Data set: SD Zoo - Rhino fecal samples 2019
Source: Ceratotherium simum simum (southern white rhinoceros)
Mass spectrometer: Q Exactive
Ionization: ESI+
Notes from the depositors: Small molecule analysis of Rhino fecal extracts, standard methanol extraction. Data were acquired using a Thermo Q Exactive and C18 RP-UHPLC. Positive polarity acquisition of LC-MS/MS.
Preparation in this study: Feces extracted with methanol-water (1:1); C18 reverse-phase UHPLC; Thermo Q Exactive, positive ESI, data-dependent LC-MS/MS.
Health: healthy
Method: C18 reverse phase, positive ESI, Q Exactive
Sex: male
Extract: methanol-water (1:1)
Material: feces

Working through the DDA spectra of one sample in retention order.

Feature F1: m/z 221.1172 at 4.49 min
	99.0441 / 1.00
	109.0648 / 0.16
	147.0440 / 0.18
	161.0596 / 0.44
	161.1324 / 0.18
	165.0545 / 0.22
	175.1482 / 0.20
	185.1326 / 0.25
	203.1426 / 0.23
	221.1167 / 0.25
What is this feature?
C13H17O3+; most likely C13H16O3 as [M+H]+. No structure assigned.
Peak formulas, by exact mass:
  m/z 99.0441 C5H7O2+
  m/z 109.0648 C7H9O+
  m/z 147.0440 C9H7O2+ loss of C4H10O
  m/z 161.0596 C10H9O2+ loss of C3H8O
  m/z 165.0545 C9H9O3+ loss of C4H8
  m/z 221.1167 C13H17O3+ precursor

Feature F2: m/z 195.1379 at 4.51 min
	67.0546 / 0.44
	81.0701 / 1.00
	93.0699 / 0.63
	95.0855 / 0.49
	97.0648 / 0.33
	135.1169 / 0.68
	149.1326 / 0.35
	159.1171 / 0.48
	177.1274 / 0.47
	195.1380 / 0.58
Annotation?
Composition C12H19O2+; not identified further.
Peak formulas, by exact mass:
  m/z 67.0546 C5H7+
  m/z 81.0701 C6H9+
  m/z 93.0699 C7H9+
  m/z 95.0855 C7H11+
  m/z 97.0648 C6H9O+ loss of C6H10O
  m/z 135.1169 C10H15+ loss of C2H4O2
  m/z 149.1326 C11H17+ loss of CH2O2
  m/z 159.1171 C12H15+ loss of 2 H2O
  m/z 177.1274 C12H17O+ loss of H2O
  m/z 195.1380 C12H19O2+ precursor

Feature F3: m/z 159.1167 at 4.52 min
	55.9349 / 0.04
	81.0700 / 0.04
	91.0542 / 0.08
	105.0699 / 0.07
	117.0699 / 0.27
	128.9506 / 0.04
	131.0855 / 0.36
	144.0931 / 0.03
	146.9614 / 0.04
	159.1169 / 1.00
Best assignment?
Composition C12H15+; not identified further.
Peak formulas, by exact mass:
  m/z 81.0700 C6H9+ loss of C6H6
  m/z 91.0542 C7H7+ loss of C5H8
  m/z 105.0699 C8H9+ loss of C4H6
  m/z 117.0699 C9H9+ loss of C3H6
  m/z 131.0855 C10H11+ loss of C2H4
  m/z 159.1169 C12H15+ precursor

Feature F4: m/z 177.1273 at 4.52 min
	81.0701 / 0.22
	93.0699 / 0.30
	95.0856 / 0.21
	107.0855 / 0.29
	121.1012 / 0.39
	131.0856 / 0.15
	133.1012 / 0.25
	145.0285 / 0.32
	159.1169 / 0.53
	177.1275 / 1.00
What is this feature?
Composition C12H17O+; not identified further. Co-elutes with F2, which gives this ion as a fragment: possibly formed in the source.
Peak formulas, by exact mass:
  m/z 81.0701 C6H9+ loss of C6H8O
  m/z 93.0699 C7H9+ loss of C5H8O
  m/z 95.0856 C7H11+ loss of C5H6O
  m/z 107.0855 C8H11+ loss of C4H6O
  m/z 121.1012 C9H13+ loss of C3H4O
  m/z 131.0856 C10H11+ loss of C2H6O
  m/z 133.1012 C10H13+ loss of C2H4O
  m/z 159.1169 C12H15+ loss of H2O
  m/z 177.1275 C12H17O+ precursor

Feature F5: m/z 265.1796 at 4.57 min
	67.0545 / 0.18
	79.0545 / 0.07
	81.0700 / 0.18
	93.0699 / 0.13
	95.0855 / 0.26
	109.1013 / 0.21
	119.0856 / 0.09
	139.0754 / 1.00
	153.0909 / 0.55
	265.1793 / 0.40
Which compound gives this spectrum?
Composition C16H25O3+; not identified further.
Peak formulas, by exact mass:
  m/z 67.0545 C5H7+
  m/z 79.0545 C6H7+
  m/z 81.0700 C6H9+
  m/z 93.0699 C7H9+
  m/z 95.0855 C7H11+
  m/z 109.1013 C8H13+
  m/z 119.0856 C9H11+
  m/z 139.0754 C8H11O2+
  m/z 153.0909 C9H13O2+
  m/z 265.1793 C16H25O3+ precursor

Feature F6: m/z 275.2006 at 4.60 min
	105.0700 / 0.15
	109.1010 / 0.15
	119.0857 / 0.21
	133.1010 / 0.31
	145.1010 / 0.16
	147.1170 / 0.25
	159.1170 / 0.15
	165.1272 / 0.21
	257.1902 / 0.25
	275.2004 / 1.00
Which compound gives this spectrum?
Composition C18H27O2+; not identified further. Class: Fatty Acyls.
Peak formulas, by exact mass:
  m/z 105.0700 C8H9+
  m/z 109.1010 C8H13+
  m/z 119.0857 C9H11+
  m/z 133.1010 C10H13+
  m/z 145.1010 C11H13+
  m/z 147.1170 C11H15+
  m/z 159.1170 C12H15+
  m/z 165.1272 C11H17O+
  m/z 257.1902 C18H25O+ loss of H2O
  m/z 275.2004 C18H27O2+ precursor

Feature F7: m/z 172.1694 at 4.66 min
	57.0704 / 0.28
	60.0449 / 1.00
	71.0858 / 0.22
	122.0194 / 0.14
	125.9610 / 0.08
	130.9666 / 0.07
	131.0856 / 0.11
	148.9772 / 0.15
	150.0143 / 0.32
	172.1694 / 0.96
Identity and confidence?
C10H22NO+; most likely C10H21NO as [M+H]+. No structure assigned.
Peak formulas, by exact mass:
  m/z 57.0704 C4H9+
  m/z 60.0449 C2H6NO+
  m/z 71.0858 C5H11+
  m/z 172.1694 C10H22NO+ precursor
Candidates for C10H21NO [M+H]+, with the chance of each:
  N-octan-3-ylacetamide, CCCCCC(CC)NC(C)=O, p=0.10
  not listed, p=0.90

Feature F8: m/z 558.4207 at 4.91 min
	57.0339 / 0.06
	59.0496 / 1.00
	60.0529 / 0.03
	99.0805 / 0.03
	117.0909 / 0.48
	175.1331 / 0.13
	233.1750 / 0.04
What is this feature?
[M+NH4]+ of C27H56O10: PPG (9), CC(O)COC(C)COC(C)COC(C)COC(C)COC(C)COC(C)COC(C)COC(C)CO. Class: Organooxygen compounds.
Peak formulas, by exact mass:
  m/z 57.0339 C3H5O+
  m/z 59.0496 C3H7O+
  m/z 117.0909 C6H13O2+
  m/z 175.1331 C9H19O3+
Candidates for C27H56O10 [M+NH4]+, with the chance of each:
  PPG (9), CC(O)COC(C)COC(C)COC(C)COC(C)COC(C)COC(C)COC(C)COC(C)CO, p=0.97
  not listed, p=0.03

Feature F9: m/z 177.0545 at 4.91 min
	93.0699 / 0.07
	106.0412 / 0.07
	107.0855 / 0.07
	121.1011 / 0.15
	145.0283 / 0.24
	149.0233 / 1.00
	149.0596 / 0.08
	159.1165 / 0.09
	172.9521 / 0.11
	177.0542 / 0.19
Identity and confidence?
Composition C10H9O3+; not identified further.
Peak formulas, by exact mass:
  m/z 93.0699 C7H9+ loss of C3O3
  m/z 145.0283 C9H5O2+ loss of CH4O
  m/z 149.0233 C8H5O3+ loss of C2H4
  m/z 149.0596 C9H9O2+ loss of CO
  m/z 177.0542 C10H9O3+ precursor
Candidates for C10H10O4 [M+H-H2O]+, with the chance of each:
  Monoethyl phthalate, CCOC(=O)c1ccccc1C(=O)O, p=0.19
  not listed, p=0.81

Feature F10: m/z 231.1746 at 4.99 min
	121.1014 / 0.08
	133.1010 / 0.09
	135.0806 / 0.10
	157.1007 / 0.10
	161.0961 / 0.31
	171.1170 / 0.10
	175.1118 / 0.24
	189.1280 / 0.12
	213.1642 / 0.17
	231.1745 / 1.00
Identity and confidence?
Composition C16H23O+; not identified further.
Peak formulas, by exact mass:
  m/z 121.1014 C9H13+
  m/z 133.1010 C10H13+ loss of C6H10O
  m/z 135.0806 C9H11O+ loss of C7H12
  m/z 157.1007 C12H13+ loss of C4H10O
  m/z 161.0961 C11H13O+ loss of C5H10
  m/z 171.1170 C13H15+ loss of C3H8O
  m/z 175.1118 C12H15O+ loss of C4H8
  m/z 189.1280 C13H17O+ loss of C3H6
  m/z 213.1642 C16H21+ loss of H2O
  m/z 231.1745 C16H23O+ precursor

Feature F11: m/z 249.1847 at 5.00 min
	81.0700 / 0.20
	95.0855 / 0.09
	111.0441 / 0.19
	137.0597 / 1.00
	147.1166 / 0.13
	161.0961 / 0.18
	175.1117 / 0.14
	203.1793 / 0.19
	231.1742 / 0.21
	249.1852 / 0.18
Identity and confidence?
Composition C16H25O2+; not identified further.
Peak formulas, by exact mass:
  m/z 81.0700 C6H9+
  m/z 95.0855 C7H11+
  m/z 111.0441 C6H7O2+
  m/z 137.0597 C8H9O2+
  m/z 147.1166 C11H15+
  m/z 161.0961 C11H13O+ loss of C5H12O
  m/z 175.1117 C12H15O+ loss of C4H10O
  m/z 203.1793 C15H23+ loss of CH2O2
  m/z 231.1742 C16H23O+ loss of H2O
  m/z 249.1852 C16H25O2+ precursor

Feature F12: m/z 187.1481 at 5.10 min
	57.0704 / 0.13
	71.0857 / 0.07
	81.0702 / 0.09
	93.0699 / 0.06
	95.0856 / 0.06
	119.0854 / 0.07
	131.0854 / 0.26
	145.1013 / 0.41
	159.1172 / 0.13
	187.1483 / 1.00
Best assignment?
Composition C14H19+; not identified further.
Peak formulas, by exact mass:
  m/z 57.0704 C4H9+
  m/z 71.0857 C5H11+
  m/z 81.0702 C6H9+
  m/z 93.0699 C7H9+ loss of C7H10
  m/z 95.0856 C7H11+ loss of C7H8
  m/z 119.0854 C9H11+ loss of C5H8
  m/z 131.0854 C10H11+ loss of C4H8
  m/z 145.1013 C11H13+ loss of C3H6
  m/z 159.1172 C12H15+ loss of C2H4
  m/z 187.1483 C14H19+ precursor

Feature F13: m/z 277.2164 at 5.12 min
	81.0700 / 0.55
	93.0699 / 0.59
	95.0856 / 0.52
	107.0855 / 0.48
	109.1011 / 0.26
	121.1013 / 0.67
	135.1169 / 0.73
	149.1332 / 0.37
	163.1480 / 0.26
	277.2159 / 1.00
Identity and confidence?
Composition C18H29O2+; not identified further.
Peak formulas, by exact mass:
  m/z 81.0700 C6H9+
  m/z 93.0699 C7H9+
  m/z 95.0856 C7H11+
  m/z 107.0855 C8H11+
  m/z 109.1011 C8H13+
  m/z 121.1013 C9H13+
  m/z 135.1169 C10H15+
  m/z 149.1332 C11H17+
  m/z 163.1480 C12H19+
  m/z 277.2159 C18H29O2+ precursor

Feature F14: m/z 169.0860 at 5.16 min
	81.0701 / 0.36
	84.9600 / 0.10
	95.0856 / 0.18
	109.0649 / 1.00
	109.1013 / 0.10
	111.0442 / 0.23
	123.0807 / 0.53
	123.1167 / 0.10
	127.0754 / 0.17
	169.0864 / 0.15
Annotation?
C9H13O3+; most likely C9H12O3 as [M+H]+. No structure assigned.
Peak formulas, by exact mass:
  m/z 81.0701 C6H9+ loss of C3H4O3
  m/z 95.0856 C7H11+ loss of C2H2O3
  m/z 109.0649 C7H9O+ loss of C2H4O2
  m/z 111.0442 C6H7O2+ loss of C3H6O
  m/z 123.0807 C8H11O+ loss of CH2O2
  m/z 127.0754 C7H11O2+ loss of C2H2O
  m/z 169.0864 C9H13O3+ precursor
Candidates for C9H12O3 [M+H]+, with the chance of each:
  3-methyl-2-(3-oxobutyl)-2H-furan-5-one, CC(=O)CCC1OC(=O)C=C1C, p=0.18
  3,5-dimethyl-5-(2-oxopropyl)furan-2-one, CC(=O)CC1(C)C=C(C)C(=O)O1, p=0.14
  CC(=O)CCC1=C(C)COC1=O (in silico), p=0.07
  CC(=O)CC1OC(=O)C(C)=C1C (in silico), p=0.03
  not listed, p=0.58

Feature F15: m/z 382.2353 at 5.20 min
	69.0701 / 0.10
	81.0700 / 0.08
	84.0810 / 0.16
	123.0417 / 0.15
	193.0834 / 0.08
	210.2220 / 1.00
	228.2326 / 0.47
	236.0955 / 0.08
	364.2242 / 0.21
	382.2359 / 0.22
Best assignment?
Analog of LPE O-16:1; mass difference -56.0626, -C4H8. Ion C17H37NO6P+, neutral C17H36NO6P. The link is tentative.
Peak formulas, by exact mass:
  m/z 69.0701 C5H9+
  m/z 81.0700 C6H9+
  m/z 84.0810 C5H10N+
  m/z 210.2220 C14H28N+
  m/z 228.2326 C14H30NO+
  m/z 364.2242 C17H35NO5P+ loss of H2O
  m/z 382.2359 C17H37NO6P+ precursor

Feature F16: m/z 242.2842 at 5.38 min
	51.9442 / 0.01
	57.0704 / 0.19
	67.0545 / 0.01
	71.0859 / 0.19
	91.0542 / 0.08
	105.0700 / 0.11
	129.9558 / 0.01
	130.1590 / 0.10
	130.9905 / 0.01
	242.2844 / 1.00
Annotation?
Composition C16H36N+; not identified further. Class: Organonitrogen compounds.
Peak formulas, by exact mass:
  m/z 57.0704 C4H9+
  m/z 71.0859 C5H11+
  m/z 130.1590 C8H20N+
  m/z 242.2844 C16H36N+ precursor

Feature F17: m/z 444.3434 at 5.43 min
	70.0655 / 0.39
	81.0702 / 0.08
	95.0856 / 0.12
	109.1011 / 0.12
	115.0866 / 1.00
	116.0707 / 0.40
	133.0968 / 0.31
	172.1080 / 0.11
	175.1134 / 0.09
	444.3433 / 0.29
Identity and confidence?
C23H46N3O5+; most likely C23H45N3O5 as [M+H]+. No structure assigned. Class: Carboxylic acids and derivatives.
Peak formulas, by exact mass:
  m/z 70.0655 C4H8N+
  m/z 81.0702 C6H9+
  m/z 95.0856 C7H11+
  m/z 109.1011 C8H13+
  m/z 115.0866 C5H11N2O+
  m/z 116.0707 C5H10NO2+
  m/z 133.0968 C5H13N2O2+
  m/z 172.1080 C7H14N3O2+
  m/z 444.3433 C23H46N3O5+ precursor
Candidates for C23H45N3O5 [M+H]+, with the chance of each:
  CCCCCCCCCCCCCC(O)CC(=O)NCC(=O)NC(CCCN)C(=O)O (in silico), p=0.21
  not listed, p=0.79

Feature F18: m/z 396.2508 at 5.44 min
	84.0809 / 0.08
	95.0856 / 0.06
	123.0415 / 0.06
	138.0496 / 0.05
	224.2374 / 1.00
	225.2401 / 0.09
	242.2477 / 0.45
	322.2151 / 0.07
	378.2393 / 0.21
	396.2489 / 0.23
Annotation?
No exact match. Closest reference: LPE O-16:1 ([M+H]+ 438.2979), shifted by -42.0470 (-C3H6). Likely C18H38NO6P, observed as [M+H]+. Probably C3H6 fewer (shorter chain); the site is not known. The link is tentative.
Peak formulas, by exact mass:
  m/z 84.0809 C5H10N+
  m/z 95.0856 C7H11+
  m/z 224.2374 C15H30N+
  m/z 242.2477 C15H32NO+
  m/z 322.2151 C15H33NO4P+ loss of C3H6O2
  m/z 378.2393 C18H37NO5P+ loss of H2O
  m/z 396.2489 C18H39NO6P+ precursor

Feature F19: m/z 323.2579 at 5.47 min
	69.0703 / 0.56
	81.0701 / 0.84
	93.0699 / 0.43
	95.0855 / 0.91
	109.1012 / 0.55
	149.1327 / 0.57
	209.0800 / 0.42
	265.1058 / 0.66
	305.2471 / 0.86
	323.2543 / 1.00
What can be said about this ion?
Composition C20H35O3+; not identified further.
Peak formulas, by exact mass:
  m/z 69.0703 C5H9+
  m/z 81.0701 C6H9+
  m/z 93.0699 C7H9+
  m/z 95.0855 C7H11+
  m/z 109.1012 C8H13+
  m/z 149.1327 C11H17+
  m/z 305.2471 C20H33O2+ loss of H2O
  m/z 323.2543 C20H35O3+ precursor

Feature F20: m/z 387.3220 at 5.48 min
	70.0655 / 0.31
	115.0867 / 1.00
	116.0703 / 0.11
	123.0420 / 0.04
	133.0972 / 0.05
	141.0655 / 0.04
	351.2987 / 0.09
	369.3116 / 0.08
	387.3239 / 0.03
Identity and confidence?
C21H42N2O4, [M+H]+: 3-hydroxyhexadecanoyl ornithine or an isomer (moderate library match). CCCCCCCCCCCCCC(O)CC(=O)NC(CCCN)C(=O)O The isomer (3-hydroxypentadecanoyl)lysine fits about as well.
Peak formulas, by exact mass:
  m/z 70.0655 C4H8N+
  m/z 115.0867 C5H11N2O+
  m/z 116.0703 C5H10NO2+
  m/z 133.0972 C5H13N2O2+
  m/z 369.3116 C21H41N2O3+ loss of H2O
  m/z 387.3239 C21H43N2O4+ precursor

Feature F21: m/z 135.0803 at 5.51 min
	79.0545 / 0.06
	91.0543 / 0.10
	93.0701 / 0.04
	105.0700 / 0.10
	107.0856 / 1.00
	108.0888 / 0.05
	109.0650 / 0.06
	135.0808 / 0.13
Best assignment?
Composition C9H11O+; not identified further. Possibly formed in the source.
Peak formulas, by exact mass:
  m/z 79.0545 C6H7+ loss of C3H4O
  m/z 91.0543 C7H7+ loss of C2H4O
  m/z 105.0700 C8H9+ loss of CH2O
  m/z 107.0856 C8H11+ loss of CO
  m/z 109.0650 C7H9O+ loss of C2H2
  m/z 135.0808 C9H11O+ precursor

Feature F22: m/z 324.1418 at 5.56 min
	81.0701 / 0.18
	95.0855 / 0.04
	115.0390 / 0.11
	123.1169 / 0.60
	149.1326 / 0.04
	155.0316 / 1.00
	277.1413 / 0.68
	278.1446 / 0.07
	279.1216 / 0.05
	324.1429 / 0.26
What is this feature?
C14H23NNaO6+; most likely C14H23NO6 as [M+Na]+. No structure assigned. Class: Fatty Acyls.
Peak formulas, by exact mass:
  m/z 81.0701 C6H9+
  m/z 95.0855 C7H11+
  m/z 115.0390 C5H7O3+
  m/z 123.1169 C9H15+
  m/z 149.1326 C11H17+
  m/z 155.0316 C5H8NaO4+
  m/z 324.1429 C14H23NNaO6+ precursor

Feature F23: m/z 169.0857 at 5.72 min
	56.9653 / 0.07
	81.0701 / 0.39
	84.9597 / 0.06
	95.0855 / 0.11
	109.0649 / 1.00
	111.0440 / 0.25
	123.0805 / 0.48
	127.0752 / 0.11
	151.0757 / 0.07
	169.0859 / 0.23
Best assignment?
C9H13O3+; most likely C9H12O3 as [M+H]+. No structure assigned.
Peak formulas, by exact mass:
  m/z 81.0701 C6H9+ loss of C3H4O3
  m/z 95.0855 C7H11+ loss of C2H2O3
  m/z 109.0649 C7H9O+ loss of C2H4O2
  m/z 111.0440 C6H7O2+ loss of C3H6O
  m/z 123.0805 C8H11O+ loss of CH2O2
  m/z 127.0752 C7H11O2+ loss of C2H2O
  m/z 151.0757 C9H11O2+ loss of H2O
  m/z 169.0859 C9H13O3+ precursor
Candidates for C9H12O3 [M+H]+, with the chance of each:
  3-methyl-2-(3-oxobutyl)-2H-furan-5-one, CC(=O)CCC1OC(=O)C=C1C, p=0.18
  3,5-dimethyl-5-(2-oxopropyl)furan-2-one, CC(=O)CC1(C)C=C(C)C(=O)O1, p=0.14
  CC(=O)CCC1=C(C)COC1=O (in silico), p=0.07
  CC(=O)CC1OC(=O)C(C)=C1C (in silico), p=0.03
  not listed, p=0.58

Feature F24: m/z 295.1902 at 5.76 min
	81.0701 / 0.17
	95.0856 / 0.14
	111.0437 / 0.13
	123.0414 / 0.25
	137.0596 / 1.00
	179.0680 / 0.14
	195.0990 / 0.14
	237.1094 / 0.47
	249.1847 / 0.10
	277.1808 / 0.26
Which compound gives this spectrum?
Composition C17H27O4+; not identified further.
Peak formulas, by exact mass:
  m/z 81.0701 C6H9+
  m/z 95.0856 C7H11+
  m/z 111.0437 C6H7O2+
  m/z 137.0596 C8H9O2+
  m/z 249.1847 C16H25O2+ loss of CH2O2
  m/z 277.1808 C17H25O3+ loss of H2O

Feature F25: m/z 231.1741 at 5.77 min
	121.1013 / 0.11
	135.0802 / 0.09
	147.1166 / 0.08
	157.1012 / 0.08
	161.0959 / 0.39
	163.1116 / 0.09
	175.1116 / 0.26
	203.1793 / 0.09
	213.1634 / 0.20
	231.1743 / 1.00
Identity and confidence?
Composition C16H23O+; not identified further.
Peak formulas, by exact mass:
  m/z 121.1013 C9H13+
  m/z 135.0802 C9H11O+ loss of C7H12
  m/z 147.1166 C11H15+ loss of C5H8O
  m/z 157.1012 C12H13+ loss of C4H10O
  m/z 161.0959 C11H13O+ loss of C5H10
  m/z 163.1116 C11H15O+ loss of C5H8
  m/z 175.1116 C12H15O+ loss of C4H8
  m/z 203.1793 C15H23+ loss of CO
  m/z 213.1634 C16H21+ loss of H2O
  m/z 231.1743 C16H23O+ precursor

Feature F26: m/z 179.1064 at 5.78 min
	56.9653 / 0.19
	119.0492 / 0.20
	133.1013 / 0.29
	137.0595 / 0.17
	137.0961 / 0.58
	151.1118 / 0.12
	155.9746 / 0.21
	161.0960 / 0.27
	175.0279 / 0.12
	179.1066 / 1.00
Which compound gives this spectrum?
Composition C11H15O2+; not identified further.
Peak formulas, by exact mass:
  m/z 119.0492 C8H7O+ loss of C3H8O
  m/z 133.1013 C10H13+ loss of CH2O2
  m/z 137.0595 C8H9O2+ loss of C3H6
  m/z 137.0961 C9H13O+ loss of C2H2O
  m/z 151.1118 C10H15O+ loss of CO
  m/z 161.0960 C11H13O+ loss of H2O
  m/z 179.1066 C11H15O2+ precursor

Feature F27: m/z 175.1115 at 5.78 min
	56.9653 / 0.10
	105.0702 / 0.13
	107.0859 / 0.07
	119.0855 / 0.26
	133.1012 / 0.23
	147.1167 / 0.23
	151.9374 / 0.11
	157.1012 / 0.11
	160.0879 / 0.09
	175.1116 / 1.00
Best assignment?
Composition C12H15O+; not identified further. Co-elutes with F25, which gives this ion as a fragment: possibly formed in the source.
Peak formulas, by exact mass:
  m/z 105.0702 C8H9+ loss of C4H6O
  m/z 107.0859 C8H11+ loss of C4H4O
  m/z 119.0855 C9H11+ loss of C3H4O
  m/z 133.1012 C10H13+ loss of C2H2O
  m/z 147.1167 C11H15+ loss of CO
  m/z 157.1012 C12H13+ loss of H2O
  m/z 160.0879 C11H12O+•
  m/z 175.1116 C12H15O+ precursor

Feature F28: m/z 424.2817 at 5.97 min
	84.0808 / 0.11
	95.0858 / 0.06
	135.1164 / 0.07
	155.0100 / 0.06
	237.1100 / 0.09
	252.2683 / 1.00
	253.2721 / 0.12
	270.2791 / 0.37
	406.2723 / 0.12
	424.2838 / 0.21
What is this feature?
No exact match. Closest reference: LPE O-16:1 ([M+H]+ 438.2979), shifted by -14.0157 (-CH2). That gives C20H42NO6P ([M+H]+). Reads as one CH2 fewer (demethylated form or lower homolog). The scaffold is a hypothesis.
Peak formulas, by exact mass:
  m/z 84.0808 C5H10N+
  m/z 95.0858 C7H11+
  m/z 155.0100 C3H8O5P+
  m/z 252.2683 C17H34N+
  m/z 270.2791 C17H36NO+
  m/z 406.2723 C20H41NO5P+ loss of H2O
  m/z 424.2838 C20H43NO6P+ precursor

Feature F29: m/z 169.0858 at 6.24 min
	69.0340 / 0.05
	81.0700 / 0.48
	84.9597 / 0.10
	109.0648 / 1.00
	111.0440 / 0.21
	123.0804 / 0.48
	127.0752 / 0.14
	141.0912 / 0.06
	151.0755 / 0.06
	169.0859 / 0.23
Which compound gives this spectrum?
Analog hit: Vanylglycol | COc1cc(C(O)CO)ccc1O | [M+H-H2O]+ | delta +2.0157 | +H2. That gives C9H13O3+. The formula is firmer than the structure.
Peak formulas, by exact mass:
  m/z 81.0700 C6H9+ loss of C3H4O3
  m/z 109.0648 C7H9O+ loss of C2H4O2
  m/z 111.0440 C6H7O2+ loss of C3H6O
  m/z 123.0804 C8H11O+ loss of CH2O2
  m/z 127.0752 C7H11O2+ loss of C2H2O
  m/z 151.0755 C9H11O2+ loss of H2O
  m/z 169.0859 C9H13O3+ precursor

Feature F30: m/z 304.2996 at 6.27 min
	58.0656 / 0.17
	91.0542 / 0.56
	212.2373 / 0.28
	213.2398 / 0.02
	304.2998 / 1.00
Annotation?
Composition C21H38N+; not identified further. Class: Benzene and substituted derivatives.
Peak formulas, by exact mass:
  m/z 58.0656 C3H8N+
  m/z 91.0542 C7H7+
  m/z 212.2373 C14H30N+ loss of C7H8
  m/z 304.2998 C21H38N+ precursor

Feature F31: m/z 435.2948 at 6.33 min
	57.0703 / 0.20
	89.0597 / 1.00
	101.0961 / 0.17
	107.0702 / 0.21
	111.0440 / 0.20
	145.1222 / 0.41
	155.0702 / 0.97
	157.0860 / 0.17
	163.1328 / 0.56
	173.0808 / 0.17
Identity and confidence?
Neutral formula C22H42O8 ([M+H]+); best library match Bis[2-(2-butoxyethoxy)ethyl] hexandioate, SMILES CCCCOCCOCCOC(=O)CCCCC(=O)OCCOCCOCCCC. Stereochemistry is not determined.
Peak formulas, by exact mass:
  m/z 57.0703 C4H9+ (piece *CCCC)
  m/z 89.0597 C4H9O2+
  m/z 101.0961 C6H13O+ (piece *CCOCCCC)
  m/z 107.0702 C4H11O3+
  m/z 111.0440 C6H7O2+
  m/z 145.1222 C8H17O2+ (piece *CCOCCOCCCC)
  m/z 155.0702 C8H11O3+
  m/z 157.0860 C8H13O3+
  m/z 163.1328 C8H19O3+ (piece *OCCOCCOCCCC)
  m/z 173.0808 C8H13O4+

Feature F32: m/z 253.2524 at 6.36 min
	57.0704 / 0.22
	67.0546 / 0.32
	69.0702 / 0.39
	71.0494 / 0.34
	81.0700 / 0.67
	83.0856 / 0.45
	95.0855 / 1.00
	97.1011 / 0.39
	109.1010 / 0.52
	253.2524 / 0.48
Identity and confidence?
Composition C17H33O+; not identified further.
Peak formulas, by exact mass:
  m/z 57.0704 C4H9+
  m/z 67.0546 C5H7+
  m/z 69.0702 C5H9+
  m/z 71.0494 C4H7O+
  m/z 81.0700 C6H9+
  m/z 83.0856 C6H11+
  m/z 95.0855 C7H11+
  m/z 97.1011 C7H13+
  m/z 109.1010 C8H13+
  m/z 253.2524 C17H33O+ precursor

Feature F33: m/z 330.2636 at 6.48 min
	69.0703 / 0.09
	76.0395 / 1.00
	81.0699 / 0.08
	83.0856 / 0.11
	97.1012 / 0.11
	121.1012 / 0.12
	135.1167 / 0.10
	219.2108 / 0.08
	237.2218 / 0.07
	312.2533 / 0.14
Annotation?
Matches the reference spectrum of 3-hydroxyhexadecanoyl glycine. Formula C18H35NO4, ion [M+H]+, structure CCCCCCCCCCCCCC(O)CC(=O)NCC(=O)O. Chain isomers are possible. Class: Organic acids and derivatives / Carboxylic acids and derivatives.
Peak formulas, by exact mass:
  m/z 69.0703 C5H9+
  m/z 76.0395 C2H6NO2+
  m/z 81.0699 C6H9+
  m/z 83.0856 C6H11+
  m/z 97.1012 C7H13+
  m/z 121.1012 C9H13+
  m/z 135.1167 C10H15+
  m/z 219.2108 C16H27+
  m/z 237.2218 C16H29O+ loss of C2H7NO3
  m/z 312.2533 C18H34NO3+ loss of H2O

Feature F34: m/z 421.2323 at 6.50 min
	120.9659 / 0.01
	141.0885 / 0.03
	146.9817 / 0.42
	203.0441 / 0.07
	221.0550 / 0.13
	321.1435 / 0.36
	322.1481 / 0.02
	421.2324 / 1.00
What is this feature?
C18H39NaO7P+; most likely C18H39O7P as [M+Na]+. No structure assigned.
Peak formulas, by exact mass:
  m/z 141.0885 C6H14NaO2+
  m/z 146.9817 C2H5NaO4P+
  m/z 203.0441 C6H13NaO4P+
  m/z 221.0550 C6H15NaO5P+
  m/z 321.1435 C12H27NaO6P+
  m/z 421.2324 C18H39NaO7P+ precursor
Candidates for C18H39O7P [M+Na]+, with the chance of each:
  Tri(butoxyethyl)phosphate, CCCCOCCOP(=O)(OCCOCCCC)OCCOCCCC, p=0.17
  not listed, p=0.83

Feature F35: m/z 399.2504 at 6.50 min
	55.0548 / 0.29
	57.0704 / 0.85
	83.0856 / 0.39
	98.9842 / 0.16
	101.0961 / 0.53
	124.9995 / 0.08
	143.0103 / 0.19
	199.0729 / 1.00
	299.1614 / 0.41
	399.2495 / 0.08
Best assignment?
[M+H]+ of C18H39O7P: Tri(butoxyethyl)phosphate, CCCCOCCOP(=O)(OCCOCCCC)OCCOCCCC. Class: Organic phosphoric acids and derivatives.
Peak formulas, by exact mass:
  m/z 55.0548 C4H7+
  m/z 57.0704 C4H9+ (piece *CCCC)
  m/z 83.0856 C6H11+
  m/z 98.9842 H4O4P+
  m/z 101.0961 C6H13O+ (piece *CCOCCCC)
  m/z 124.9995 C2H6O4P+
  m/z 143.0103 C2H8O5P+
  m/z 199.0729 C6H16O5P+
  m/z 299.1614 C12H28O6P+ (piece *OP(=O)(OCCOCCCC)OCCOCCCC)
  m/z 399.2495 C18H40O7P+ precursor
Candidates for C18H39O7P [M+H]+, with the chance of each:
  Tri(butoxyethyl)phosphate, CCCCOCCOP(=O)(OCCOCCCC)OCCOCCCC, p=0.97
  not listed, p=0.03

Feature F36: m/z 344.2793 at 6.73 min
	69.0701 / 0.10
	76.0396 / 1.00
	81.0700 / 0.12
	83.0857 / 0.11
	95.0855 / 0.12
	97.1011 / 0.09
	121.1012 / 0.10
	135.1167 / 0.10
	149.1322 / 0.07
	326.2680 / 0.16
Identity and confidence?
Composition C19H38NO4+; not identified further.
Peak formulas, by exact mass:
  m/z 69.0701 C5H9+
  m/z 76.0396 C2H6NO2+
  m/z 81.0700 C6H9+
  m/z 83.0857 C6H11+
  m/z 95.0855 C7H11+
  m/z 97.1011 C7H13+
  m/z 121.1012 C9H13+
  m/z 135.1167 C10H15+
  m/z 149.1322 C11H17+

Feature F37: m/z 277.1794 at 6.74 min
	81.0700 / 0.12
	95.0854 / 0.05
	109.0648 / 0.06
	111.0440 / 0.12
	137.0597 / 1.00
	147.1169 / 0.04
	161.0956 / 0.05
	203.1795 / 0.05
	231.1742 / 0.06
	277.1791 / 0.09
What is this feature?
Composition C17H25O3+; not identified further.
Peak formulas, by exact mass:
  m/z 81.0700 C6H9+
  m/z 95.0854 C7H11+
  m/z 109.0648 C7H9O+
  m/z 111.0440 C6H7O2+
  m/z 137.0597 C8H9O2+
  m/z 147.1169 C11H15+
  m/z 161.0956 C11H13O+
  m/z 203.1795 C15H23+ loss of C2H2O3
  m/z 231.1742 C16H23O+ loss of CH2O2
  m/z 277.1791 C17H25O3+ precursor

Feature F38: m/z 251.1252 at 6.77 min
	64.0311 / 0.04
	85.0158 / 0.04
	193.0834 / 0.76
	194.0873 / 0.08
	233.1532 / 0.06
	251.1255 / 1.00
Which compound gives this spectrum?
Composition C12H20NaO4+; not identified further.
Peak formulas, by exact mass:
  m/z 193.0834 C9H14NaO3+ loss of C3H6O
  m/z 251.1255 C12H20NaO4+ precursor
